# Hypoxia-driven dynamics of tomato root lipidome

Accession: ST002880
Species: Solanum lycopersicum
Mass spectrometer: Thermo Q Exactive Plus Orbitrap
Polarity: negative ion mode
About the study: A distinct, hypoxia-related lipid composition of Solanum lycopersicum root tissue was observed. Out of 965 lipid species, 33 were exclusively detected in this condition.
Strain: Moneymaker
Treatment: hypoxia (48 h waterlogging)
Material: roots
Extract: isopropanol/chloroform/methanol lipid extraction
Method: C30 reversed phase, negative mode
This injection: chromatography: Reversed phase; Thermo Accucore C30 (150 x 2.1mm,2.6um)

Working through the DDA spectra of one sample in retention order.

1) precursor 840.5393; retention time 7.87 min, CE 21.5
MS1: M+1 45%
strong (>30%): 279.2328 [C18H31O2-] 780.5184 [C43H75NO9P- (loss of C2H4O2)] 794.5321 [C44H77NO9P- (loss of CH2O2)]
medium (5-30%): 112.9843 253.0094 277.2179 [C18H29O2-] 284.3273 293.2119 [C18H29O3-] 295.2274 [C18H31O3-] 307.2274 [C19H31O3-] 329.6951 518.2896 [C25H45NO8P-] 581.0436
weak (<5%): 475.8544
The ion is C45H79NO11P-.

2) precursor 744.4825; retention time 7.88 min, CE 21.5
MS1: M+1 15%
strong (>30%): 70.9483 255.2329 [C16H31O2-] 309.2060 [C18H29O4-] 744.4825 [precursor]
medium (5-30%): 185.8300 291.1959 [C18H27O3-] 337.9469 558.3339 616.4581 [C37H62NO6- (loss of C2H9O4P)]
Ion C39H71NO10P-, likely [M-H]- of C39H72NO10P; structure open.

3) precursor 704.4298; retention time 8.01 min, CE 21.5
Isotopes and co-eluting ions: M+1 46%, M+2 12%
strong (>30%): 247.1700 [C16H23O2-] 277.2173 [C18H29O2-] 704.4351 [precursor]
medium (5-30%): 165.1269 203.1799 [C15H23-] 474.2654
weak (<5%): 140.0113 [C2H7NO4P-] 444.2117 594.3124
phosphatidylethanolamine; PE 16:4_18:3; C39H64NO8P; [M-H]-. Double-bond positions are not determined.

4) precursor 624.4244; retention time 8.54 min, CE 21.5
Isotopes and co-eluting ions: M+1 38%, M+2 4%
strong (>30%): 68.9016 564.4033 [C29H59NO7P- (loss of C2H4O2)]
medium (5-30%): 68.9058 339.3264 [C22H43O2-]
Lipid: LPC 22:0 (C30H62NO7P, [M+HCOO]-).

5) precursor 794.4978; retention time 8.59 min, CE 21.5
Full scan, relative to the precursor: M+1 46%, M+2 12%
strong (>30%): 247.1700 [C16H23O2-] 279.2329 [C18H31O2-] 734.4763 [C41H69NO8P- (loss of C2H4O2)]
medium (5-30%): 69.9410 472.2477 [C23H39NO7P-] 504.3101 [C25H47NO7P-]
weak (<5%): 203.1803 [C15H23-]
phosphatidylcholine; PC 16:4_18:2; C42H72NO8P; [M+HCOO]-.

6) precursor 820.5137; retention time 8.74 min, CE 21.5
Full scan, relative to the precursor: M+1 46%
strong (>30%): 275.2012 [C18H27O2-] 277.2173 [C18H29O2-] 760.4914 [C43H71NO8P- (loss of C2H4O2)]
medium (5-30%): 500.2840
weak (<5%): 81.0919 263.1931
Fragments are those of a phosphatidylcholine. Mass fits PC 18:3_18:4, C44H74NO8P, as [M+HCOO]-.

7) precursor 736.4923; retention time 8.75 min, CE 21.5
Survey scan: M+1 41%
strong (>30%): 277.2173 [C18H29O2-] 279.2329 [C18H31O2-] 736.4928 [precursor]
medium (5-30%): 152.9946
weak (<5%): 456.2534
Ion C41H71NO8P-, likely [M-H]- of C41H72NO8P; structure open. Likely class: Glycerophospholipids.

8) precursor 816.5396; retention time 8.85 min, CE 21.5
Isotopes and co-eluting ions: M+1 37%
strong (>30%): 293.2120 [C18H29O3-] 756.5193 [C41H75NO9P- (loss of C2H4O2)]
medium (5-30%): 84.0598 93.8907 245.0428 [C6H14O8P-] 255.2339 307.2279 [C19H31O3-] 370.0730 375.9613 447.4421 535.3521 537.7783 770.5287 786.0345
Ion C43H79NO11P-, likely [M+HCOO]- of C42H78NO9P; structure open. Likely class: Glycerophospholipids.

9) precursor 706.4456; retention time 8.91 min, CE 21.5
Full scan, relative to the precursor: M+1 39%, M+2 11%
strong (>30%): 247.1700 [C16H23O2-] 279.2328 [C18H31O2-] 706.4456 [precursor]
medium (5-30%): 203.1795 [C15H23-] 444.2159 [C21H35NO7P-]
weak (<5%): 277.2166 [C18H29O2-] 476.2781 [C23H43NO7P-]
Lipid: PE 16:4_18:2 (C39H66NO8P, [M-H]-). Chain lengths come from the fragments; sn-positions and double-bond positions are open.

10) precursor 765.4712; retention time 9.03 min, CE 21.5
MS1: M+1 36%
strong (>30%): 277.2169 [C18H29O2-] 765.4702 [precursor]
medium (5-30%): 152.9948 [C3H6O5P-] 413.2077
weak (<5%): 85.0545 456.0557 670.7982
Level 3: PG 18:3_18:3 | C42H71O10P | [M-H]-. Chain lengths come from the fragments; sn-positions and double-bond positions are open.

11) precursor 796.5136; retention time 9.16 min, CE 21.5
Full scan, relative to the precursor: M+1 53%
strong (>30%): 277.2172 [C18H29O2-] 279.2328 [C18H31O2-] 736.4925 [C41H71NO8P- (loss of C2H4O2)]
medium (5-30%): 249.1860 [C16H25O2-] 251.2016 [C16H27O2-]
weak (<5%): 476.2766 [C23H43NO7P-]
[M+HCOO]- of PC 34:5, C42H74NO8P (rule-based lipid annotation).

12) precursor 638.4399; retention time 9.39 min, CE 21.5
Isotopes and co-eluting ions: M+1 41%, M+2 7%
strong (>30%): 578.4191 [C30H61NO7P- (loss of C2H4O2)]
medium (5-30%): 353.3416 [C23H45O2-]
weak (<5%): 578.5111
[M+HCOO]- of LPC 23:0, C31H64NO7P (rule-based lipid annotation).

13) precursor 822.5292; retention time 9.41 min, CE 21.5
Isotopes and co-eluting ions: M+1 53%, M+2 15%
strong (>30%): 277.2171 [C18H29O2-] 762.5079 [C43H73NO8P- (loss of C2H4O2)]
medium (5-30%): 502.2939 [C25H45NO7P-]
phosphatidylcholine; PC 18:3_18:3; C44H76NO8P; [M+HCOO]-.

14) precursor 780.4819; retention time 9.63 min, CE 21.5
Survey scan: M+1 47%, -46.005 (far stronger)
strong (>30%): 413.2100 [C21H34O6P-] 415.2257 [C21H36O6P-] 693.4498 [C39H66O8P- (loss of C3H5NO2)] 780.4821 [precursor]
medium (5-30%): 77.0521 78.9577 152.9947 [C3H6O5P-] 277.2171 [C18H29O2-] 279.2327 [C18H31O2-] 431.2188 [C21H36O7P-] 433.2351 [C21H38O7P-]
Level 3: PS 18:2_18:3 | C42H72NO10P | [M-H]-. Double-bond positions are not determined.

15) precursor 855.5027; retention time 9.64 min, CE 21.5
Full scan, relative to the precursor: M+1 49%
strong (>30%): 855.5029 [precursor]
medium (5-30%): 95.0589 241.0115 [C6H10O8P-]
weak (<5%): 95.0521 152.9945 223.0000 277.2172 [C18H29O2-] 279.2328 [C18H31O2-] 297.0389 413.2095 [C21H34O6P-] 415.2253 [C21H36O6P-] 575.2618 [C27H44O11P-] 577.2775 [C27H46O11P-] 595.2869 [C27H48O12P-]
Head-group and chain ions give phosphatidylinositol: PI 18:2_18:3, C45H77O13P, [M-H]-. Chain lengths come from the fragments; sn-positions and double-bond positions are open.

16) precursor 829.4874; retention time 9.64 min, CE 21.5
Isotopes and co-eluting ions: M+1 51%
strong (>30%): 829.4875 [precursor]
medium (5-30%): 241.0116 [C6H10O8P-] 389.2097 [C19H34O6P-]
weak (<5%): 69.9391 152.9951 [C3H6O5P-] 223.0003 [C6H8O7P-] 253.2171 [C16H29O2-] 277.2173 [C18H29O2-] 297.0369 [C9H14O9P-] 391.2263 [C19H36O6P-] 413.2081 551.2629 [C25H44O11P-] 553.2801 575.2625 [C27H44O11P-]
[M-H]- of PI 16:1_18:3, C43H75O13P (rule-based lipid annotation). Double-bond positions are not determined.

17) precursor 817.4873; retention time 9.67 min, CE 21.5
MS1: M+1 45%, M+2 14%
strong (>30%): 817.4871 [precursor]
medium (5-30%): 241.0116 [C6H10O8P-]
weak (<5%): 152.9948 [C3H6O5P-] 223.0006 [C6H8O7P-] 241.2169 [C15H29O2-] 277.2170 [C18H29O2-] 297.0377 [C9H14O9P-] 377.2093 [C18H34O6P-] 391.2265 [C26H31O3-] 413.2099 [C21H34O6P-] 539.2623 [C24H44O11P-] 557.2737 [C24H46O12P-] 575.2631 [C27H44O11P-]
Fragments are those of a phosphatidylinositol. Mass fits PI 15:0_18:3, C42H75O13P, as [M-H]-.

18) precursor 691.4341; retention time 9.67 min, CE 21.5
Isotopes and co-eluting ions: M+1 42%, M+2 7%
strong (>30%): 152.9946 277.2172 [C18H29O2-] 413.2097 [C21H34O6P-] 431.2201 [C21H36O7P-] 691.4355 [precursor]
medium (5-30%): 78.9575
Lipid: PA 18:3_18:3 (C39H65O8P, [M-H]-).

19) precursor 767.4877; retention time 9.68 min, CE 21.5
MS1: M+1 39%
strong (>30%): 277.2171 [C18H29O2-] 279.2329 [C18H31O2-] 767.4860 [precursor]
medium (5-30%): 152.9947
weak (<5%): 413.2098 [C21H34O6P-] 415.2247 [C21H36O6P-] 505.2554 [C24H42O9P-] 507.2717 [C24H44O9P-]
[M-H]- of PG 18:2_18:3, C42H73O10P (rule-based lipid annotation).

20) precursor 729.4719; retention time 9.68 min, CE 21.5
strong (>30%): 241.2171 [C15H29O2-] 277.2173 [C18H29O2-]
medium (5-30%): 81.0546 81.0618 152.9946 377.2093 [C18H34O6P-]
weak (<5%): 113.0232 293.2121 [C18H29O3-] 451.2451 [C21H40O8P-] 711.5223
Ion C39H70O10P-, likely [M-H]- of C39H71O10P; structure open. Likely class: Glycerophospholipids.

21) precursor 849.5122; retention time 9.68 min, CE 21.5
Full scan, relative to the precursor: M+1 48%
strong (>30%): 849.5130 [precursor]
medium (5-30%): 271.2276 [C16H31O3-]
weak (<5%): 145.8594 152.9949 [C3H6O5P-] 208.2301 241.0120 [C6H10O8P-] 279.2329 [C18H31O2-] 407.2209 [C19H36O7P-] 524.9565 569.2750 682.4854
Ion C43H78O14P-, likely [M-H]- of C43H79O14P; structure open. Likely class: Glycerophospholipids.

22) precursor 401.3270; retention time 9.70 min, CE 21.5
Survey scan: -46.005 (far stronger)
strong (>30%): 355.3217 [C22H43O3- (loss of CH2O2)]
The ion is C23H45O5-.

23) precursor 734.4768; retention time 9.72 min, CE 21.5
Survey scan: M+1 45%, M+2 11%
strong (>30%): 277.2171 [C18H29O2-]
medium (5-30%): 279.2328 [C18H31O2-] 474.2624 [C23H41NO7P-] 734.4764 [precursor]
phosphatidylethanolamine; PE 18:3_18:3; C41H70NO8P; [M-H]-.

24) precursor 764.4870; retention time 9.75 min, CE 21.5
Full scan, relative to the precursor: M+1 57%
strong (>30%): 277.2172 [C18H29O2-] 279.2328 [C18H31O2-] 764.4870 [precursor]
medium (5-30%): 718.5101
weak (<5%): 84.9455 502.2590
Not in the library, but it fragments like *OCC(COP(=O)(O)OC)O* with * = 2 chains, 36:5 in total offset by +57.0215 = +C2H3NO. (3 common, 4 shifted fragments) Ion C42H71NO9P-, neutral C42H72NO9P. The formula is firmer than the structure.

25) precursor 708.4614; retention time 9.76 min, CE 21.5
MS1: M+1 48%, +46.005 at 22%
strong (>30%): 249.1857 [C16H25O2-] 279.2329 [C18H31O2-] 708.4605 [precursor]
medium (5-30%): 275.2014 [C18H27O2-] 277.2188 446.2314 [C21H37NO7P-]
Lipid: PE 16:3_18:2 (C39H68NO8P, [M-H]-).

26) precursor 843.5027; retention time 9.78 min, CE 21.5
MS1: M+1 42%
strong (>30%): 843.5027 [precursor]
medium (5-30%): 241.0115 [C6H10O8P-]
weak (<5%): 152.9946 223.0013 [C6H8O7P-] 265.2178 [C17H29O2-] 267.2319 [C17H31O2-] 277.2173 [C18H29O2-] 279.2337 [C18H31O2-] 401.2102 [C20H34O6P-] 403.2259 [C20H36O6P-] 413.2073 563.2629 [C26H44O11P-] 565.2802 567.2966
Level 3: PI 35:4 | C44H77O13P | [M-H]-. Only the total of carbons and double bonds is known.

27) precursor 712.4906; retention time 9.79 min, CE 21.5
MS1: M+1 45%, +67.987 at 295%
strong (>30%): 255.2326 [C16H31O2-] 712.4927 [precursor]
medium (5-30%): 355.3213 [C22H43O3-] 356.3247
weak (<5%): 152.9944 219.0009 227.2014 [C14H27O2-] 249.1853 [C16H25O2-] 255.2055 277.2173 [C18H29O2-] 281.2494 456.2517 [C23H39NO6P-]
[M-H]- of PE 34:3, C39H72NO8P.

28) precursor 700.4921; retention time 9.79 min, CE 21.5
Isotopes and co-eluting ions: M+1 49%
strong (>30%): 700.4924 [precursor]
medium (5-30%): 68.9524 68.9566 241.2168 [C15H29O2-]
weak (<5%): 152.9945 279.2329 [C18H31O2-] 375.4025 377.2079 458.2672 [C23H41NO6P-] 498.7483 620.7604
LPE-N (FA)33:2|LPE-N (FA 15:0)18:2, CCCCCC=CCC=CCCCCCCCC(=O)OCC(O)COP(=O)(O)OCCNC(=O)CCCCCCCCCCCCCC or a close isomer (C38H72NO8P, [M-H]-). Likely class: Glycerophospholipids.
Possible structures for C38H72NO8P [M-H]- (probability): 0.30 CCCCCC=CCC=CCCCCCCCC(=O)NCCOP(=O)(O)OCC(O)COC(=O)CCCCCCCCCCCCCC; 0.05 LPE-N (FA)33:2|LPE-N (FA 15:0)18:2, CCCCCC=CCC=CCCCCCCCC(=O)OCC(O)COP(=O)(O)OCCNC(=O)CCCCCCCCCCCCCC; 0.65 not listed

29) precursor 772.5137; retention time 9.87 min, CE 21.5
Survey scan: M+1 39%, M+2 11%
strong (>30%): 277.2173 [C18H29O2-] 712.4916 [C39H71NO8P- (loss of C2H4O2)]
medium (5-30%): 227.2010 [C14H27O2-] 452.2736
weak (<5%): 159.0139 361.6546
Lipid: PC 14:0_18:3 (C40H74NO8P, [M+HCOO]-).

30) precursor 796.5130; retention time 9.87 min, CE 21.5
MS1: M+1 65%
strong (>30%): 68.9081 247.1701 [C16H23O2-] 281.2487 [C18H33O2-] 736.4935 [C41H71NO8P- (loss of C2H4O2)]
medium (5-30%): 472.2460 [C23H39NO7P-]
weak (<5%): 356.4276 763.7833 796.5190 [precursor]
Head-group and chain ions give phosphatidylcholine: PC 16:4_18:1, C42H74NO8P, [M+HCOO]-.

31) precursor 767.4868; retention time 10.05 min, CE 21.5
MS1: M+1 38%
strong (>30%): 277.2172 [C18H29O2-] 279.2330 [C18H31O2-] 767.4870 [precursor]
medium (5-30%): 152.9944
weak (<5%): 413.2083 [C21H34O6P-] 415.2241 [C21H36O6P-] 487.2469 [C24H40O8P-] 507.2694
Lipid: PG 18:2_18:3 (C42H73O10P, [M-H]-).

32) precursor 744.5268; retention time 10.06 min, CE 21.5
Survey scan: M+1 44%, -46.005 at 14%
strong (>30%): 698.5211 [C39H72NO9- (loss of CH2O2)]
medium (5-30%): 59.0121 71.0121 89.0227 101.0227 119.0337 179.0551 [C6H11O6-] 218.9527 518.4570 [C33H60NO3-] 666.0898
weak (<5%): 261.1657 536.4701 624.3425
The ion is C40H74NO11-.

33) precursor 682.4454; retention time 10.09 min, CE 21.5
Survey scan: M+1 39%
strong (>30%): 247.1701 [C16H23O2-] 255.2329 [C16H31O2-] 682.4453 [precursor]
medium (5-30%): 203.1798 [C15H23-] 452.2770 [C21H43NO7P-]
phosphatidylethanolamine; PE 16:0_16:4; C37H66NO8P; [M-H]-.
